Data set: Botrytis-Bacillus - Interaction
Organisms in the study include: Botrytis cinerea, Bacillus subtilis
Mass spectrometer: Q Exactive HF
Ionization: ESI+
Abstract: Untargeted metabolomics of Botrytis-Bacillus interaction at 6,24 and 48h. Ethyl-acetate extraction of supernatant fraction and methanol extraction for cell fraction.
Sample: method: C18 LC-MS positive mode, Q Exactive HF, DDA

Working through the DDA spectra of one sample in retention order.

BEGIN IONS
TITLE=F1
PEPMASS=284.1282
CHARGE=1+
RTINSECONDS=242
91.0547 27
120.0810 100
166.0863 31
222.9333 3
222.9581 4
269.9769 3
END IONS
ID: [M+H]+ of C17H17NO3: O=C(Cc1ccccc1)NC(Cc1ccccc1)C(=O)O. Class: Carboxylic acids and derivatives.
Assigned peaks: 166.0863 C9H12NO2+ (piece *NC(Cc1ccccc1)C(=O)O); 120.0810 C8H10N+ phenylalanine immonium; 91.0547 C7H7+ benzyl/tropylium
Candidates for C17H17NO3 [M+H]+, with the chance of each: O=C(Cc1ccccc1)NC(Cc1ccccc1)C(=O)O, p=93%; none of these, p=7%

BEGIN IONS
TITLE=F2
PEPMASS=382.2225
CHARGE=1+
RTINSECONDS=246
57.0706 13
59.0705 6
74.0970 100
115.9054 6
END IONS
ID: Ion formula C20H32NO6+; adduct and structure open.
Assigned peaks: 74.0970 C4H12N+; 57.0706 C4H9+

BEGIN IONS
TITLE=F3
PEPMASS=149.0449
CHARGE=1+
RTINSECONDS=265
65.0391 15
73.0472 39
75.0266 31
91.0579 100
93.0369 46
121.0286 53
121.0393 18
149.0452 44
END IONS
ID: Unassigned.

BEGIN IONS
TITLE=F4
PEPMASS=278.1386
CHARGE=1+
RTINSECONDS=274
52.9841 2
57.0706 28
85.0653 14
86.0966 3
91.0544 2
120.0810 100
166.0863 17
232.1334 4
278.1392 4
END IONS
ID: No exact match. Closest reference: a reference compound, CCCC=CC(=O)NC(Cc1ccccc1)C(=O)O ([M+H]+ 262.1438), shifted by +15.9949 (+O). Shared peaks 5, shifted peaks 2. Likely C15H19NO4, observed as [M+H]+. Likely change: an extra oxygen (hydroxylated or oxidized form). The formula is firmer than the structure.
Assigned peaks: 278.1392 C15H20NO4+ precursor; 232.1334 C14H18NO2+ (loss of CH2O2); 166.0863 C9H12NO2+ (loss of C6H8O2); 120.0810 C8H10N+ (loss of C7H10O4); 91.0544 C7H7+ (loss of C8H13NO4); 86.0966 C5H12N+ (loss of C10H8O4); 85.0653 C5H9O+ (loss of C10H11NO3); 57.0706 C4H9+
